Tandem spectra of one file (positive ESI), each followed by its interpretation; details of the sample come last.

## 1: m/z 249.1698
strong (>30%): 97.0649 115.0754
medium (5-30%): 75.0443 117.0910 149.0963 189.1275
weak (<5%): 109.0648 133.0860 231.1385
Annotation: Likely formula C12H24O5 ([M+H]+, ion C12H25O5+). Retention 4.5 min.
Peaks: 149.0963 C10H13O+ | 133.0860 C6H13O3+ | 117.0910 C6H13O2+ | 115.0754 C6H11O2+ | 109.0648 C7H9O+ | 97.0649 C6H9O+ | 75.0443 C3H7O2+

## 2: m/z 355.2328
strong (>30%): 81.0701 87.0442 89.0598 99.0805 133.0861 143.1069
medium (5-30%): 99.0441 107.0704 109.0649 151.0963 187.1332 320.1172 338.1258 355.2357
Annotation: Likely formula C16H34O8 ([M+H]+, ion C16H35O8+). Retention 4.6 min.
Peaks: 355.2357 precursor | 187.1332 C10H19O3+ | 151.0963 C6H15O4+ | 143.1069 C8H15O2+ | 133.0861 C6H13O3+ | 109.0649 C7H9O+ | 107.0704 C4H11O3+ | 99.0805 C6H11O+ | 99.0441 C5H7O2+ | 89.0598 C4H9O2+ | 87.0442 C4H7O2+ | 81.0701 C6H9+

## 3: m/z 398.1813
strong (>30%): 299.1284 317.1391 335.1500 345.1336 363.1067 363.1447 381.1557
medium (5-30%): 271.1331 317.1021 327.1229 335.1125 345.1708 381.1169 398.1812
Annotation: Likely formula C19H24O8 ([M+NH4]+, ion C19H28NO8+). Retention 4.4 min.
Peaks: 398.1812 precursor | 381.1557 C19H25O8+ (NH3 lost) | 363.1447 C19H23O7+ (H2O + NH3 lost) | 345.1336 C19H21O6+ (2 H2O + NH3 lost) | 335.1500 C18H23O6+ (CH5NO2 lost) | 335.1125 C17H19O7+ (C2H9NO lost) | 327.1229 C19H19O5+ (H9NO3 lost) | 317.1391 C18H21O5+ (CH7NO3 lost) | 317.1021 C17H17O6+ (C2H11NO2 lost) | 299.1284 C18H19O4+ (CH9NO4 lost) | 271.1331 C17H19O3+

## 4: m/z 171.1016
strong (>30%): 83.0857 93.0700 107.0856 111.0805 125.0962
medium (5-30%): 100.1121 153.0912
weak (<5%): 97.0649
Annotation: Composition C9H15O3+; not identified further. Retention 4.4 min.
Peaks: 153.0912 C9H13O2+ (H2O lost) | 125.0962 C8H13O+ (CH2O2 lost) | 111.0805 C7H11O+ (C2H4O2 lost) | 107.0856 C8H11+ (CH2O2 + H2O lost) | 97.0649 C6H9O+ (C3H6O2 lost) | 93.0700 C7H9+ (C2H6O3 lost) | 83.0857 C6H11+ (C3H4O3 lost)

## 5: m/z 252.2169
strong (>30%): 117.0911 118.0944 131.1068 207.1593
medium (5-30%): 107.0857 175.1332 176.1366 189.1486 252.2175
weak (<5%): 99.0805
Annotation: Likely formula C12H26O4 ([M+NH4]+, ion C12H30NO4+). Class: Organooxygen compounds. Retention 4.6 min.
Peaks: 252.2175 precursor | 207.1593 C10H23O4+ (C2H7N lost) | 189.1486 C10H21O3+ (C2H9NO lost) | 175.1332 C9H19O3+ (C3H11NO lost) | 131.1068 C7H15O2+ | 117.0911 C6H13O2+ | 107.0857 C8H11+ | 99.0805 C6H11O+

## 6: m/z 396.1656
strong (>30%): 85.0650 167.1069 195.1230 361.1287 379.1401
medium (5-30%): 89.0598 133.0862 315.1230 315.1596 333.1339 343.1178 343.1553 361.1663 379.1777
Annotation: Composition C19H26NO8+; not identified further. Retention 4.5 min.
Peaks: 379.1401 C19H23O8+ (NH3 lost) | 361.1287 C19H21O7+ (H2O + NH3 lost) | 343.1178 C19H19O6+ (2 H2O + NH3 lost) | 333.1339 C18H21O6+ (CH5NO2 lost) | 315.1230 C18H19O5+ (CH7NO3 lost) | 195.1230 C8H19O5+ | 167.1069 C10H15O2+ | 133.0862 C6H13O3+ | 89.0598 C4H9O2+ | 85.0650 C5H9O+

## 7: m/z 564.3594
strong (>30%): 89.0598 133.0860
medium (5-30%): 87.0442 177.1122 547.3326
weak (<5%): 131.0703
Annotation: [M+NH4]+, C24H50O13, OCCOCCOCCOCCOCCOCCOCCOCCOCCOCCOCCOCCO, dodecaethylene glycol [level 2]. Retention 4.5 min.
Peaks: 547.3326 C24H51O13+ (NH3 lost) | 177.1122 C8H17O4+ (*CCOCCOCCOCCO) | 133.0860 C6H13O3+ (*CCOCCOCCO) | 131.0703 C6H11O3+ | 89.0598 C4H9O2+ (*CCOCCO) | 87.0442 C4H7O2+

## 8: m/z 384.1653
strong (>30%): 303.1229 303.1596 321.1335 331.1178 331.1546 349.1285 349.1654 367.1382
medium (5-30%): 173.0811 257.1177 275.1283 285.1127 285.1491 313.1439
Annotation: Composition C18H26NO8+; not identified further. Retention 4.5 min.
Peaks: 367.1382 C18H23O8+ (NH3 lost) | 349.1285 C18H21O7+ (H2O + NH3 lost) | 331.1178 C18H19O6+ (2 H2O + NH3 lost) | 321.1335 C17H21O6+ (CH5NO2 lost) | 303.1229 C17H19O5+ (CH7NO3 lost) | 285.1127 C17H17O4+ (CH9NO4 lost) | 275.1283 C16H19O4+ | 257.1177 C16H17O3+ | 173.0811 C8H13O4+

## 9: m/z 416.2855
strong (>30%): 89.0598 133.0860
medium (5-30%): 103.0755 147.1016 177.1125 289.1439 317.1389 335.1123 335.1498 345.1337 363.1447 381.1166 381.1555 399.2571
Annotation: Likely formula C18H38O9 ([M+NH4]+, ion C18H42NO9+). Retention 4.6 min.
Peaks: 177.1125 C8H17O4+ | 147.1016 C7H15O3+ | 133.0860 C6H13O3+ | 103.0755 C5H11O2+ | 89.0598 C4H9O2+

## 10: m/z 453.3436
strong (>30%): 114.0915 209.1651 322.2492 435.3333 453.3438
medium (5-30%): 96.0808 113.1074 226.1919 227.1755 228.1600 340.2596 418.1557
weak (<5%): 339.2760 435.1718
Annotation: Composition C24H45N4O4+; not identified further. Retention 4.4 min.
Peaks: 453.3438 precursor | 435.3333 C24H43N4O3+ (H2O lost) | 340.2596 C18H34N3O3+ | 339.2760 C18H35N4O2+ | 322.2492 C18H32N3O2+ | 228.1600 C12H22NO3+ | 227.1755 C12H23N2O2+ | 226.1919 C12H24N3O+ | 209.1651 C12H21N2O+ | 114.0915 C6H12NO+ | 113.1074 C6H13N2+ | 96.0808 C6H10N+

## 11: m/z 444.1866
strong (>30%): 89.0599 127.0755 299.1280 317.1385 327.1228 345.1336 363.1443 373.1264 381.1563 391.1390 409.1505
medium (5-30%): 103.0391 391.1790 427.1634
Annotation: Likely formula C20H26O10 ([M+NH4]+, ion C20H30NO10+). Retention 4.6 min.
Peaks: 409.1505 C20H25O9+ (H2O + NH3 lost) | 391.1390 C20H23O8+ (2 H2O + NH3 lost) | 363.1443 C19H23O7+ (CH7NO3 lost) | 345.1336 C19H21O6+ (CH9NO4 lost) | 327.1228 C19H19O5+ | 317.1385 C18H21O5+ | 299.1280 C18H19O4+ | 127.0755 C7H11O2+ | 103.0391 C4H7O3+ | 89.0599 C4H9O2+

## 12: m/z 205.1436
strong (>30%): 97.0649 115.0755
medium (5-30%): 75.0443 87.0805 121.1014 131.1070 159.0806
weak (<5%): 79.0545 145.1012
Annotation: Likely formula C10H20O4 ([M+H]+, ion C10H21O4+). Retention 4.7 min.
Peaks: 131.1070 C7H15O2+ (C3H6O2 lost) | 121.1014 C9H13+ (CH8O4 lost) | 115.0755 C6H11O2+ (C4H10O2 lost) | 97.0649 C6H9O+ | 87.0805 C5H11O+ | 79.0545 C6H7+ | 75.0443 C3H7O2+

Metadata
Source given for the study: environmental samples
Mass spectrometer: Q Exactive
Study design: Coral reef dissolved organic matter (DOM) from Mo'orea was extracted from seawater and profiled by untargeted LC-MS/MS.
Material: seawater DOM (PPL extract)
Method: Q Exactive LC-MS/MS, PPL extract
Setting: coral reef, Mo'orea
Data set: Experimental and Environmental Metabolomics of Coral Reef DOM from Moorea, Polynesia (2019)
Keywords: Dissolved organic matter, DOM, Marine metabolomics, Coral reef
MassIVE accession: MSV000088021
